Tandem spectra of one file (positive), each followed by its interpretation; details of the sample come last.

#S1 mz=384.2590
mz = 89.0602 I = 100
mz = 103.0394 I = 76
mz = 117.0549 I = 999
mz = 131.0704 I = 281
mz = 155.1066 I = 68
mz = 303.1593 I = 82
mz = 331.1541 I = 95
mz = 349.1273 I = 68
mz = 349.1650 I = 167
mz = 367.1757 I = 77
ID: Ion C17H38NO8+, likely [M+NH4]+ of C17H34O8; structure open. Likely class: Carboxylic acids and derivatives. (p = 0.96). Observed at 5.8 min.
Assigned peaks: 155.1066 C9H15O2+ | 131.0704 C6H11O3+ | 117.0549 C5H9O3+ | 103.0394 C4H7O3+ | 89.0602 C4H9O2+

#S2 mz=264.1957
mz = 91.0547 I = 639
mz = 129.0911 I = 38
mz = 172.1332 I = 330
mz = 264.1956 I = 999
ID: Ion C16H26NO2+, likely [M]+ of C16H26NO2; structure open. (p = 0.92). Observed at 5.1 min.
Candidates, with the chance of each: COC(=O)CCCCC[N+](C)(C)Cc1ccccc1 as [M]+ (in silico): 0.21 | methyl 6-[benzyl(ethyl)amino]hexanoate, CCN(CCCCCC(=O)OC)Cc1ccccc1 as [M+H]+: 0.09 | none of these: 0.70
Assigned peaks: 264.1956 C16H26NO2+ precursor | 172.1332 C9H18NO2+ | 129.0911 C7H13O2+ | 91.0547 C7H7+

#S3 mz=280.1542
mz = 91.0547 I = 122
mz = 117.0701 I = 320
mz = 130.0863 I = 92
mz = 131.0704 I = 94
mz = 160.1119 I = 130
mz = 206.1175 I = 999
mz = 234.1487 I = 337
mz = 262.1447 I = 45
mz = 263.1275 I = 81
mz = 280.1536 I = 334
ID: The ion is C15H22NO4+. Likely class: Carboxylic acids and derivatives. (p = 1.00). Observed at 5.2 min.
Assigned peaks: 280.1536 C15H22NO4+ precursor | 263.1275 C15H19O4+ | 262.1447 C15H20NO3+ | 234.1487 C14H20NO2+ | 206.1175 C12H16NO2+ | 160.1119 C11H14N+ | 131.0704 C6H11O3+ | 130.0863 C6H12NO2+ | 117.0701 C9H9+ | 91.0547 C7H7+

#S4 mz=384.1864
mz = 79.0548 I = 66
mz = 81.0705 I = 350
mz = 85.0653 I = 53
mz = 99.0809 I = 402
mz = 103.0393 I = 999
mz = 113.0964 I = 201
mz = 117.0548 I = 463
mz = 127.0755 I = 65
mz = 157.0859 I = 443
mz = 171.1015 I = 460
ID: Best ion formula, uncertain: C15H30NO10+. (p = 0.53). Observed at 5.5 min.
Assigned peaks: 171.1015 C9H15O3+ | 157.0859 C8H13O3+ | 127.0755 C7H11O2+ | 117.0548 C5H9O3+ | 113.0964 C7H13O+ | 103.0393 C4H7O3+ | 99.0809 C6H11O+ | 85.0653 C5H9O+ | 81.0705 C6H9+ | 79.0548 C6H7+

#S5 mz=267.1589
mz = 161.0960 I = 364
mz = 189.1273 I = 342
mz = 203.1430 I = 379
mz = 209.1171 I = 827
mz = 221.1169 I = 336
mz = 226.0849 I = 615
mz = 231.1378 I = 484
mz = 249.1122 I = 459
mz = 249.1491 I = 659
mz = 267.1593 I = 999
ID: The ion is C15H23O4+. (p = 1.00). Observed at 5.1 min.
Candidates, with the chance of each: CC1=COC2OC3(C)CCC4C(C)CCC1C24OO3 as [M+H]+: 0.35 | Dihydroartemisinin, CC1CCC2C(C)C(O)OC3OC4(C)CCC1C32OO4 as [M+H-H2O]+: 0.06 | CC1CC2(O)OOC(C)(C)C2=CC23OC2(C)CCC13 as [M+H]+: 0.05 | CC1=COC2OC3(C)OC24C1CCC(C)C4CC3O as [M+H]+: 0.04 | none of these: 0.50
Assigned peaks: 267.1593 C15H23O4+ precursor | 249.1491 C15H21O3+ | 231.1378 C15H19O2+ | 221.1169 C13H17O3+ | 209.1171 C12H17O3+ | 203.1430 C14H19O+ | 189.1273 C13H17O+ | 161.0960 C11H13O+

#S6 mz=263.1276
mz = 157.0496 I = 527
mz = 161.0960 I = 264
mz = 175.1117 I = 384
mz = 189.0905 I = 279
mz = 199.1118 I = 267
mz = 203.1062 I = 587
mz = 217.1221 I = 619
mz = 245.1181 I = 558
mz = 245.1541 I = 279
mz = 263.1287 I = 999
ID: The ion is C15H19O4+. (p = 1.00). Observed at 5.9 min.
Assigned peaks: 263.1287 C15H19O4+ precursor | 245.1181 C15H17O3+ | 217.1221 C14H17O2+ | 203.1062 C13H15O2+ | 199.1118 C14H15O+ | 189.0905 C12H13O2+ | 175.1117 C12H15O+ | 161.0960 C11H13O+ | 157.0496 C7H9O4+

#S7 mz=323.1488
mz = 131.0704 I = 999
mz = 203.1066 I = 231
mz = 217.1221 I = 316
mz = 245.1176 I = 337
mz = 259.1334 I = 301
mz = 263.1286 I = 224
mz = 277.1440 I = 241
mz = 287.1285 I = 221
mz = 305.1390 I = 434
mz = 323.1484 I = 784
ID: Ion C17H23O6+, likely [M+H]+ of C17H22O6; structure open. (p = 0.84). Observed at 5.7 min.
Assigned peaks: 323.1484 C17H23O6+ precursor | 305.1390 C17H21O5+ | 287.1285 C17H19O4+ | 277.1440 C16H21O4+ | 263.1286 C15H19O4+ | 259.1334 C16H19O3+ | 245.1176 C15H17O3+ | 217.1221 C14H17O2+ | 203.1066 C13H15O2+ | 131.0704 C6H11O3+

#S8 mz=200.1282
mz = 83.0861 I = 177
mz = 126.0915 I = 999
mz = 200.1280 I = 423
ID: Ion C10H18NO3+, likely [M+H]+ of C10H17NO3; structure open. (p = 0.96). Observed at 5.4 min.
Assigned peaks: 200.1280 C10H18NO3+ precursor | 126.0915 C7H12NO+ | 83.0861 C6H11+

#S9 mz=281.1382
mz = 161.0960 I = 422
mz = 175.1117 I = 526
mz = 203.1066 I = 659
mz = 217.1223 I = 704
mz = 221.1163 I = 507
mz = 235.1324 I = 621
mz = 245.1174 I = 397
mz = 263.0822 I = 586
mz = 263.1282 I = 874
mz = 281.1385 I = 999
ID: Ion C15H21O5+, likely [M+H]+ of C15H20O5; structure open. (p = 0.91). Observed at 5.8 min.
Assigned peaks: 281.1385 C15H21O5+ precursor | 263.1282 C15H19O4+ | 245.1174 C15H17O3+ | 235.1324 C14H19O3+ | 217.1223 C14H17O2+ | 203.1066 C13H15O2+ | 175.1117 C12H15O+ | 161.0960 C11H13O+

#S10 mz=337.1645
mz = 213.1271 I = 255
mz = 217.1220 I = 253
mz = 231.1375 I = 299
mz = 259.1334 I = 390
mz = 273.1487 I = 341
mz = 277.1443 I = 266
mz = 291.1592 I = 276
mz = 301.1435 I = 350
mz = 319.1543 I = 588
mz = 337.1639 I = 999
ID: Ion C18H25O6+, likely [M+H]+ of C18H24O6; structure open. (p = 0.93). Observed at 5.9 min.
Assigned peaks: 337.1639 C18H25O6+ precursor | 319.1543 C18H23O5+ | 301.1435 C18H21O4+ | 291.1592 C17H23O4+ | 277.1443 C16H21O4+ | 273.1487 C17H21O3+ | 259.1334 C16H19O3+ | 231.1375 C15H19O2+ | 217.1220 C14H17O2+ | 213.1271 C15H17O+

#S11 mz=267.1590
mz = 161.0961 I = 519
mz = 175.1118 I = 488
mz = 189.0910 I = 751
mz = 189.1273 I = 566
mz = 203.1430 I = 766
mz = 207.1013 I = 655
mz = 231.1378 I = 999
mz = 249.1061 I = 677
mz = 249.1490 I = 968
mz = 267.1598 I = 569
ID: The ion is C15H23O4+. Likely class: Prenol lipids. (p = 1.00). Observed at 5.8 min.
Assigned peaks: 267.1598 C15H23O4+ precursor | 249.1490 C15H21O3+ | 231.1378 C15H19O2+ | 207.1013 C12H15O3+ | 203.1430 C14H19O+ | 189.1273 C13H17O+ | 189.0910 C12H13O2+ | 175.1118 C12H15O+ | 161.0961 C11H13O+

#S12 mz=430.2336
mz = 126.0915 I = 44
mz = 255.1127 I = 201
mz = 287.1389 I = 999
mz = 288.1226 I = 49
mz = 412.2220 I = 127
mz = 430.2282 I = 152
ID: The ion is C23H32N3O5+. (p = 1.00). Observed at 5.4 min.
Assigned peaks: 288.1226 C16H18NO4+ | 287.1389 C16H19N2O3+ | 255.1127 C15H15N2O2+ | 126.0915 C7H12NO+

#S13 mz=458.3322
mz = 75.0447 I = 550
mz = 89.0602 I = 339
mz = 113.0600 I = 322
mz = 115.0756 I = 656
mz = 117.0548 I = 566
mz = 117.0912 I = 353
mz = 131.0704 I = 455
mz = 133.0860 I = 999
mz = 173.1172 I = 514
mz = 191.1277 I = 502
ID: Ion C21H48NO9+, likely [M+NH4]+ of C21H44O9; structure open. (p = 0.98). Observed at 5.8 min.
Assigned peaks: 191.1277 C9H19O4+ | 173.1172 C9H17O3+ | 131.0704 C6H11O3+ | 117.0912 C6H13O2+ | 117.0548 C5H9O3+ | 115.0756 C6H11O2+ | 113.0600 C6H9O2+ | 89.0602 C4H9O2+ | 75.0447 C3H7O2+

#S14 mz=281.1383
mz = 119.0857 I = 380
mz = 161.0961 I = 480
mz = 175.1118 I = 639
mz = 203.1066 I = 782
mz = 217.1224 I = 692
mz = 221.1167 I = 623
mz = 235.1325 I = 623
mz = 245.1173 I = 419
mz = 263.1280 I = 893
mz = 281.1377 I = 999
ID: Ion C15H21O5+, likely [M+H]+ of C15H20O5; structure open. (p = 0.90). Observed at 5.9 min.
Assigned peaks: 281.1377 C15H21O5+ precursor | 263.1280 C15H19O4+ | 245.1173 C15H17O3+ | 235.1325 C14H19O3+ | 221.1167 C13H17O3+ | 217.1224 C14H17O2+ | 203.1066 C13H15O2+ | 175.1118 C12H15O+ | 161.0961 C11H13O+ | 119.0857 C9H11+

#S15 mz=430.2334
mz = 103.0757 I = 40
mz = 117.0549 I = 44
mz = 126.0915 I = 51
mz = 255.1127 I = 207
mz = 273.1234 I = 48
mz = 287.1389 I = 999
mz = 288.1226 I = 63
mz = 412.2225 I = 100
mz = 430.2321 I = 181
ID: The ion is C23H32N3O5+. (p = 1.00). Observed at 5.2 min.
Assigned peaks: 430.2321 C23H32N3O5+ precursor | 412.2225 C23H30N3O4+ | 288.1226 C16H18NO4+ | 287.1389 C16H19N2O3+ | 273.1234 C15H17N2O3+ | 255.1127 C15H15N2O2+ | 126.0915 C7H12NO+ | 117.0549 C5H9O3+ | 103.0757 C5H11O2+

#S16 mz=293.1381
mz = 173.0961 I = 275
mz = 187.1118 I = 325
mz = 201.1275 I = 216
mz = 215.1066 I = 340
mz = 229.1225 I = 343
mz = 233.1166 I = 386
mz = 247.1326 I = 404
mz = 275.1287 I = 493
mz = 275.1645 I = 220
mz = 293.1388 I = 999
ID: The ion is C16H21O5+. (p = 1.00). Observed at 5.8 min.
Assigned peaks: 293.1388 C16H21O5+ precursor | 275.1287 C16H19O4+ | 247.1326 C15H19O3+ | 233.1166 C14H17O3+ | 229.1225 C15H17O2+ | 215.1066 C14H15O2+ | 201.1275 C14H17O+ | 187.1118 C13H15O+ | 173.0961 C12H13O+

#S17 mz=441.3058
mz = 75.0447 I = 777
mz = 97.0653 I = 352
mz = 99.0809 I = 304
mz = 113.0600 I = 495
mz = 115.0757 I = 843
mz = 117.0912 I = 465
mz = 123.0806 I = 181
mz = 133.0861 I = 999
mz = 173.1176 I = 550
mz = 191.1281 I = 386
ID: Ion C21H45O9+, likely [M+H]+ of C21H44O9; structure open. (p = 0.95). Observed at 5.9 min.
Assigned peaks: 191.1281 C9H19O4+ | 173.1176 C9H17O3+ | 123.0806 C8H11O+ | 117.0912 C6H13O2+ | 115.0757 C6H11O2+ | 113.0600 C6H9O2+ | 99.0809 C6H11O+ | 97.0653 C6H9O+ | 75.0447 C3H7O2+

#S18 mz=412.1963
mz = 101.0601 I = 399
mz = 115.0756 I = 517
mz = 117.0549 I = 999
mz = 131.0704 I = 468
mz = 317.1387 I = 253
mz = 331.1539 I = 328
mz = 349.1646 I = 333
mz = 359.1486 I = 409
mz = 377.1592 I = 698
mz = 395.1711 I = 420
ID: Ion C20H30NO8+, likely [M+NH4]+ of C20H26O8; structure open. (p = 0.94). Observed at 5.7 min.
Assigned peaks: 395.1711 C20H27O8+ | 377.1592 C20H25O7+ | 359.1486 C20H23O6+ | 349.1646 C19H25O6+ | 331.1539 C19H23O5+ | 317.1387 C18H21O5+ | 131.0704 C6H11O3+ | 117.0549 C5H9O3+ | 115.0756 C6H11O2+ | 101.0601 C5H9O2+

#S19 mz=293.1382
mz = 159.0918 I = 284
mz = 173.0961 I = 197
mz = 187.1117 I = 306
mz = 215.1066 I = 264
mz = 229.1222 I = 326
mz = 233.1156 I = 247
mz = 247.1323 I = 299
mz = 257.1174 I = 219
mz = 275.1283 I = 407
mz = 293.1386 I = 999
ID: Level 3: related to the [M+H-H2O]+ ion of artemisinin, CC1CCC2C(C)C(=O)OC3OC4(C)CCC1C32OO4, with +CO (+27.9949 Da). That gives C16H21O5+. Treat the relationship as a lead only. Observed at 5.2 min.
Assigned peaks: 293.1386 C16H21O5+ precursor | 275.1283 C16H19O4+ | 257.1174 C16H17O3+ | 247.1323 C15H19O3+ | 229.1222 C15H17O2+ | 215.1066 C14H15O2+ | 187.1117 C13H15O+ | 173.0961 C12H13O+

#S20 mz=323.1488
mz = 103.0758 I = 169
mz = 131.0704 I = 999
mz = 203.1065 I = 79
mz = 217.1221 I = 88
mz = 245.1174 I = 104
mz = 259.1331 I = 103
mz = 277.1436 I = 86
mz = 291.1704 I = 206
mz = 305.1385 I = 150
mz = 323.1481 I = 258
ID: Ion C17H23O6+, likely [M+H]+ of C17H22O6; structure open. (p = 0.81). Observed at 5.5 min.
Assigned peaks: 323.1481 C17H23O6+ precursor | 305.1385 C17H21O5+ | 277.1436 C16H21O4+ | 259.1331 C16H19O3+ | 245.1174 C15H17O3+ | 217.1221 C14H17O2+ | 203.1065 C13H15O2+ | 131.0704 C6H11O3+ | 103.0758 C5H11O2+

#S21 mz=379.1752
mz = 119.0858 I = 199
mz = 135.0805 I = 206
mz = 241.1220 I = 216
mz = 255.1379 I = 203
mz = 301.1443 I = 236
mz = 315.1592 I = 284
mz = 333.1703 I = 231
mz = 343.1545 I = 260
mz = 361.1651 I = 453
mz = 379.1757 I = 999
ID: The ion is C20H27O7+. (p = 1.00). Observed at 5.7 min.
Assigned peaks: 379.1757 C20H27O7+ precursor | 361.1651 C20H25O6+ | 343.1545 C20H23O5+ | 333.1703 C19H25O5+ | 315.1592 C19H23O4+ | 301.1443 C18H21O4+ | 255.1379 C17H19O2+ | 241.1220 C16H17O2+ | 119.0858 C9H11+

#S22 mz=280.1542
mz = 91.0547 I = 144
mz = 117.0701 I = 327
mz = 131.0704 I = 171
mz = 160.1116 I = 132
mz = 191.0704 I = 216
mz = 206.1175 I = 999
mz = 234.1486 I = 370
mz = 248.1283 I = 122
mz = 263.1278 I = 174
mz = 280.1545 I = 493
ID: Best ion formula, uncertain: C15H22NO4+. Another ion of the same compound would help confirm this. (p = 0.86). Observed at 5.3 min.
Assigned peaks: 280.1545 C15H22NO4+ precursor | 263.1278 C15H19O4+ | 248.1283 C14H18NO3+ | 234.1486 C14H20NO2+ | 206.1175 C12H16NO2+ | 191.0704 C11H11O3+ | 160.1116 C11H14N+ | 131.0704 C6H11O3+ | 117.0701 C9H9+ | 91.0547 C7H7+

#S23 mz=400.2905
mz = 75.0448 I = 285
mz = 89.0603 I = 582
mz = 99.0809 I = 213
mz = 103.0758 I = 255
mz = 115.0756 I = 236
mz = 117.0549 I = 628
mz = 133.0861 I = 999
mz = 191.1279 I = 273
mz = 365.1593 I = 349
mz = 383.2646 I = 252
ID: Ion C18H42NO8+, likely [M+NH4]+ of C18H38O8; structure open. Likely class: Organooxygen compounds. (p = 0.93). Observed at 5.3 min.
Assigned peaks: 383.2646 C18H39O8+ | 191.1279 C9H19O4+ | 117.0549 C5H9O3+ | 115.0756 C6H11O2+ | 103.0758 C5H11O2+ | 99.0809 C6H11O+ | 89.0603 C4H9O2+ | 75.0448 C3H7O2+

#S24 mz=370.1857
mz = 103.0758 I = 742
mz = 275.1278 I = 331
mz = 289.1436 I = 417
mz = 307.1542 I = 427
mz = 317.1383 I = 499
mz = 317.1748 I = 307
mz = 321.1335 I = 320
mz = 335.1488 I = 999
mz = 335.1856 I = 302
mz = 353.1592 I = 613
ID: Ion C18H28NO7+, likely [M+NH4]+ of C18H24O7; structure open. (p = 0.94). Observed at 5.8 min.
Assigned peaks: 353.1592 C18H25O7+ | 335.1488 C18H23O6+ | 321.1335 C17H21O6+ | 317.1383 C18H21O5+ | 307.1542 C17H23O5+ | 289.1436 C17H21O4+ | 275.1278 C16H19O4+ | 103.0758 C5H11O2+

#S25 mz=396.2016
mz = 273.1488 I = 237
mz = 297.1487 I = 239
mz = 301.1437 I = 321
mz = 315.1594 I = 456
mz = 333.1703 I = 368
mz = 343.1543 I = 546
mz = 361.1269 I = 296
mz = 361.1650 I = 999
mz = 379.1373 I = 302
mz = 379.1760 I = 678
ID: Ion C20H30NO7+, likely [M+NH4]+ of C20H26O7; structure open. (p = 0.97). Observed at 5.7 min.
Assigned peaks: 379.1760 C20H27O7+ | 361.1650 C20H25O6+ | 343.1543 C20H23O5+ | 333.1703 C19H25O5+ | 315.1594 C19H23O4+ | 301.1437 C18H21O4+ | 297.1487 C19H21O3+ | 273.1488 C17H21O3+

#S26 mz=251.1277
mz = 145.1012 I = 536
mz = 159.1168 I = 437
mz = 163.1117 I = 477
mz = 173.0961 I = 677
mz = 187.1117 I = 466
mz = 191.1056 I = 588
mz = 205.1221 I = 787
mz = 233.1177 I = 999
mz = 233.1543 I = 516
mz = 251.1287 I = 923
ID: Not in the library, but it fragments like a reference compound (CC(C(=O)O)=C1CCC2(C)CCC(=O)C(C)C2C1=O) offset by -14.0157 = -CH2. So [M+H]+ of C14H18O4. The link is tentative. Observed at 5.1 min.
Assigned peaks: 251.1287 C14H19O4+ precursor | 233.1177 C14H17O3+ | 205.1221 C13H17O2+ | 187.1117 C13H15O+ | 173.0961 C12H13O+ | 163.1117 C11H15O+ | 159.1168 C12H15+

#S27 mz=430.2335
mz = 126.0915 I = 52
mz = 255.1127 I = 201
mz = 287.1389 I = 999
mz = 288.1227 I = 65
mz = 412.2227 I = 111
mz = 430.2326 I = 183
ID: The ion is C23H32N3O5+. (p = 1.00). Observed at 5.2 min.
Assigned peaks: 430.2326 C23H32N3O5+ precursor | 412.2227 C23H30N3O4+ | 288.1227 C16H18NO4+ | 287.1389 C16H19N2O3+ | 255.1127 C15H15N2O2+ | 126.0915 C7H12NO+

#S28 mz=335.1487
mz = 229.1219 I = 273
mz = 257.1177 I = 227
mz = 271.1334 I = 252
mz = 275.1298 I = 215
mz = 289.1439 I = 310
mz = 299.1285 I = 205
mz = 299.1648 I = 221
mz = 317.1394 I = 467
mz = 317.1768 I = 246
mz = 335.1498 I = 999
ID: The ion is C18H23O6+. (p = 1.00). Observed at 5.5 min.
Assigned peaks: 335.1498 C18H23O6+ precursor | 317.1394 C18H21O5+ | 299.1285 C18H19O4+ | 289.1439 C17H21O4+ | 271.1334 C17H19O3+ | 257.1177 C16H17O3+ | 229.1219 C15H17O2+

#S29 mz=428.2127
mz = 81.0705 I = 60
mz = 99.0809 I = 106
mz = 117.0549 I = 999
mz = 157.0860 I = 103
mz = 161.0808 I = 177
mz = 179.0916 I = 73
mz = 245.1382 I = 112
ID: C17H34NO11+ fits the precursor and fragments; [M+NH4]+ of C17H30O11. Structure not assigned. Observed at 5.6 min.
Assigned peaks: 245.1382 C12H21O5+ | 179.0916 C7H15O5+ | 161.0808 C7H13O4+ | 157.0860 C8H13O3+ | 117.0549 C5H9O3+ | 99.0809 C6H11O+ | 81.0705 C6H9+

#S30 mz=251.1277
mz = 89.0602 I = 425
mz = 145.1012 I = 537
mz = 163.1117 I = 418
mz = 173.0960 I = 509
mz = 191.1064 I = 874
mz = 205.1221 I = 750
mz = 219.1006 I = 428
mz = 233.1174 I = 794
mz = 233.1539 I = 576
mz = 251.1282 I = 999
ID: Level 3: related to the [M+H]+ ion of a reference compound, CC(C(=O)O)=C1CCC2(C)CCC(=O)C(C)C2C1=O, with -CH2 (-14.0157 Da). Ion C14H19O4+, neutral C14H18O4. Treat the relationship as a lead only. Observed at 5.8 min.
Assigned peaks: 251.1282 C14H19O4+ precursor | 233.1174 C14H17O3+ | 205.1221 C13H17O2+ | 191.1064 C12H15O2+ | 173.0960 C12H13O+ | 163.1117 C11H15O+

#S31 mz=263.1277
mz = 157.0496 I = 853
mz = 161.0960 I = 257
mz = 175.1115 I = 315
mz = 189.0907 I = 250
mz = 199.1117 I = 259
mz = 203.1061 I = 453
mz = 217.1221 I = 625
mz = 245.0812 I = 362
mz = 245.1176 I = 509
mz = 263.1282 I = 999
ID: The ion is C15H19O4+. (p = 1.00). Observed at 5.8 min.
Assigned peaks: 263.1282 C15H19O4+ precursor | 245.1176 C15H17O3+ | 217.1221 C14H17O2+ | 203.1061 C13H15O2+ | 199.1117 C14H15O+ | 189.0907 C12H13O2+ | 175.1115 C12H15O+ | 161.0960 C11H13O+ | 157.0496 C7H9O4+

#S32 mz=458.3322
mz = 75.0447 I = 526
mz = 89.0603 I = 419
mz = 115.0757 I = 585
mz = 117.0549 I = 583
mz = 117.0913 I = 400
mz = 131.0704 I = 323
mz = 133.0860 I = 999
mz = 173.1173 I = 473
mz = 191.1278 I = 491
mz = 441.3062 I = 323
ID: Ion C21H48NO9+, likely [M+NH4]+ of C21H44O9; structure open. (p = 0.98). Observed at 5.9 min.
Assigned peaks: 441.3062 C21H45O9+ | 191.1278 C9H19O4+ | 173.1173 C9H17O3+ | 131.0704 C6H11O3+ | 117.0913 C6H13O2+ | 117.0549 C5H9O3+ | 115.0757 C6H11O2+ | 89.0603 C4H9O2+ | 75.0447 C3H7O2+

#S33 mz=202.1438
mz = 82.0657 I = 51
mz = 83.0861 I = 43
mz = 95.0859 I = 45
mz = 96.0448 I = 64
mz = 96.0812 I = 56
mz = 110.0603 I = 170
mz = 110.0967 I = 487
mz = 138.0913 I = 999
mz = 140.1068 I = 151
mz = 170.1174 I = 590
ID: Ion C10H20NO3+, likely [M+H]+ of C10H19NO3; structure open. (p = 0.98). Observed at 5.3 min.
Assigned peaks: 170.1174 C9H16NO2+ | 140.1068 C8H14NO+ | 138.0913 C8H12NO+ | 110.0967 C7H12N+ | 110.0603 C6H8NO+ | 96.0812 C6H10N+ | 96.0448 C5H6NO+ | 95.0859 C7H11+ | 83.0861 C6H11+ | 82.0657 C5H8N+

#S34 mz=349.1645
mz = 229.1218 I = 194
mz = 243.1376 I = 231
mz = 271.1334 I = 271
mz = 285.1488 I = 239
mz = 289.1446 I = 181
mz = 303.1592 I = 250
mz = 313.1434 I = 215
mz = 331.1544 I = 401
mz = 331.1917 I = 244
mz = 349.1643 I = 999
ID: The ion is C19H25O6+. (p = 1.00). Observed at 6.0 min.
Assigned peaks: 349.1643 C19H25O6+ precursor | 331.1544 C19H23O5+ | 313.1434 C19H21O4+ | 303.1592 C18H23O4+ | 289.1446 C17H21O4+ | 285.1488 C18H21O3+ | 271.1334 C17H19O3+ | 243.1376 C16H19O2+ | 229.1218 C15H17O2+

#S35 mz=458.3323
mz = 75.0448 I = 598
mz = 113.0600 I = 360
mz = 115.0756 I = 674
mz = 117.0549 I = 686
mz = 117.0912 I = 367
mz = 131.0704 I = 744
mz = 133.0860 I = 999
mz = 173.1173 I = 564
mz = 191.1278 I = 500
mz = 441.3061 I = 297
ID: Ion C21H48NO9+, likely [M+NH4]+ of C21H44O9; structure open. (p = 0.95). Observed at 5.7 min.
Assigned peaks: 441.3061 C21H45O9+ | 191.1278 C9H19O4+ | 173.1173 C9H17O3+ | 131.0704 C6H11O3+ | 117.0912 C6H13O2+ | 117.0549 C5H9O3+ | 115.0756 C6H11O2+ | 113.0600 C6H9O2+ | 75.0448 C3H7O2+

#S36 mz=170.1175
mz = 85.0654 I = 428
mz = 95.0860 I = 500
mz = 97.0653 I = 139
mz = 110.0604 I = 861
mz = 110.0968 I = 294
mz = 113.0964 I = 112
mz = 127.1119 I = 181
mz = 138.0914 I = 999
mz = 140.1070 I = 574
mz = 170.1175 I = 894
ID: The ion is C9H16NO2+. (p = 1.00). Observed at 5.3 min.
Assigned peaks: 170.1175 C9H16NO2+ precursor | 140.1070 C8H14NO+ | 138.0914 C8H12NO+ | 127.1119 C8H15O+ | 113.0964 C7H13O+ | 110.0968 C7H12N+ | 110.0604 C6H8NO+ | 97.0653 C6H9O+ | 95.0860 C7H11+ | 85.0654 C5H9O+

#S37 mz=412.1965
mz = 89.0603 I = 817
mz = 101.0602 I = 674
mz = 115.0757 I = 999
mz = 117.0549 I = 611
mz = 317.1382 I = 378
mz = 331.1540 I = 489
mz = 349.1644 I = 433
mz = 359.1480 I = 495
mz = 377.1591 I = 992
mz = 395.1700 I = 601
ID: Ion C20H30NO8+, likely [M+NH4]+ of C20H26O8; structure open. (p = 0.97). Observed at 5.9 min.
Assigned peaks: 395.1700 C20H27O8+ | 377.1591 C20H25O7+ | 349.1644 C19H25O6+ | 331.1540 C19H23O5+ | 317.1382 C18H21O5+ | 117.0549 C5H9O3+ | 115.0757 C6H11O2+ | 101.0602 C5H9O2+ | 89.0603 C4H9O2+

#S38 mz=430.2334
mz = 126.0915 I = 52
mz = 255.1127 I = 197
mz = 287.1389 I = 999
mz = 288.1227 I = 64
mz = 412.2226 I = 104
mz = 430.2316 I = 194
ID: The ion is C23H32N3O5+. (p = 1.00). Observed at 5.4 min.
Assigned peaks: 430.2316 C23H32N3O5+ precursor | 412.2226 C23H30N3O4+ | 288.1227 C16H18NO4+ | 287.1389 C16H19N2O3+ | 255.1127 C15H15N2O2+ | 126.0915 C7H12NO+

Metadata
Source given for the study: environmental samples
Instrument: Q Exactive
Preparation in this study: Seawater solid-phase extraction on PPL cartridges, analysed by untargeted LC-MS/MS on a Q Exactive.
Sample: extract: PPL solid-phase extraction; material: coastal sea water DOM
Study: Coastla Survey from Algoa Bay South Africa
